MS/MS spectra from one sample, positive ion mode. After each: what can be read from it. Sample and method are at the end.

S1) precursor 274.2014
strong (>30%): 161.1326 [C12H17+ loss of C2H11NO4] 179.1431 [C12H19O+ loss of C2H9NO3] 197.1538 [C12H21O2+ loss of C2H7NO2] 207.1381 [C13H19O2+ loss of CH9NO2] 225.1487 [C13H21O3+ loss of CH7NO] 239.1645 [C14H23O3+ loss of H2O + NH3] 243.1596 [C13H23O4+ loss of CH5N] 257.1747 [C14H25O4+ loss of NH3]
medium (5-30%): 137.1325 [C10H17+ loss of C4H11NO4] 189.1279 [C13H17O+ loss of CH11NO3]
Best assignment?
The ion is C14H28NO4+. Observed at 1124 s.

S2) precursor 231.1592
strong (>30%): 149.1327 [C11H17+ loss of CH6O4] 167.1432 [C11H19O+ loss of CH2O2 + H2O] 231.1594 [C12H23O4+ precursor]
medium (5-30%): 69.0700 [C5H9+ loss of C7H14O4] 81.0700 [C6H9+ loss of C6H14O4] 83.0856 [C6H11+ loss of C6H12O4] 93.0700 [C7H9+ loss of C5H14O4] 107.0856 [C8H11+ loss of C4H12O4] 111.0806 [C7H11O+ loss of C5H12O3] 159.1170 [C12H15+ loss of H8O4]
What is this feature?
The ion is C12H23O4+. May be an in-source fragment. Observed at 1125 s.

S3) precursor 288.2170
strong (>30%): 221.1539 [C14H21O2+ loss of CH9NO2] 239.1644 [C14H23O3+ loss of CH7NO]
medium (5-30%): 123.0806 [C8H11O+ loss of C7H19NO3] 175.1487 [C13H19+ loss of C2H11NO4] 193.1589 [C13H21O+ loss of C2H9NO3] 211.1696 [C13H23O2+ loss of C2H7NO2] 242.1470 253.1800 [C15H25O3+ loss of H2O + NH3]
weak (<5%): 206.1261 271.1909 [C15H27O4+ loss of NH3]
What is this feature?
Ion C15H30NO4+, likely [M+NH4]+ of C15H26O4; structure open. Observed at 1125 s.

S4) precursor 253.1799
strong (>30%): 235.1694 [C15H23O2+ loss of H2O] 253.1801 [C15H25O3+ precursor]
medium (5-30%): 95.0856 [C7H11+ loss of C8H14O3] 133.1014 [C10H13+ loss of C5H12O3] 175.1485 [C13H19+ loss of C2H6O3] 179.1068 [C11H15O2+ loss of C4H10O] 189.1639 [C14H21+ loss of CH2O2 + H2O] 193.1226 [C12H17O2+ loss of C3H8O] 221.1539 [C14H21O2+ loss of CH4O] 225.1490 [C13H21O3+ loss of C2H4]
Identity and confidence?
The ion is C15H25O3+. Possibly an in-source product of S3. Observed at 1128 s.

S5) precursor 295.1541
strong (>30%): 149.0235 [C8H5O3+ loss of C8H18O2] 277.1802 295.1526 [C16H23O5+ precursor]
medium (5-30%): 203.1071 [C13H15O2+ loss of C3H8O3] 207.1387 [C13H19O2+ loss of C3H4O3] 217.1592 [C15H21O+ loss of CH2O4] 245.1541 249.1856 263.1643 277.1437 [C16H21O4+ loss of H2O]
Annotation?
The ion is C16H23O5+. This ion alone may not settle the call. Observed at 1128 s.

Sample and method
Listed for the study as a whole: Synechococcus, environmental samples
MS platform: Q Exactive HF
Preparation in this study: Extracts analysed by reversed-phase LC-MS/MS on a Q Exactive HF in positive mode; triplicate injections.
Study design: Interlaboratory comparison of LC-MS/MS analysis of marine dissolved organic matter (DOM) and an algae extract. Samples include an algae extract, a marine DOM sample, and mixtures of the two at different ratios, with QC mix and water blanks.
Method: positive mode LC-MS/MS, Q Exactive HF
Material: marine dissolved organic matter
Title: DOM Interlab-LCMS 2021 - Lab24
Keywords: InterLab Study, DOM
Accession: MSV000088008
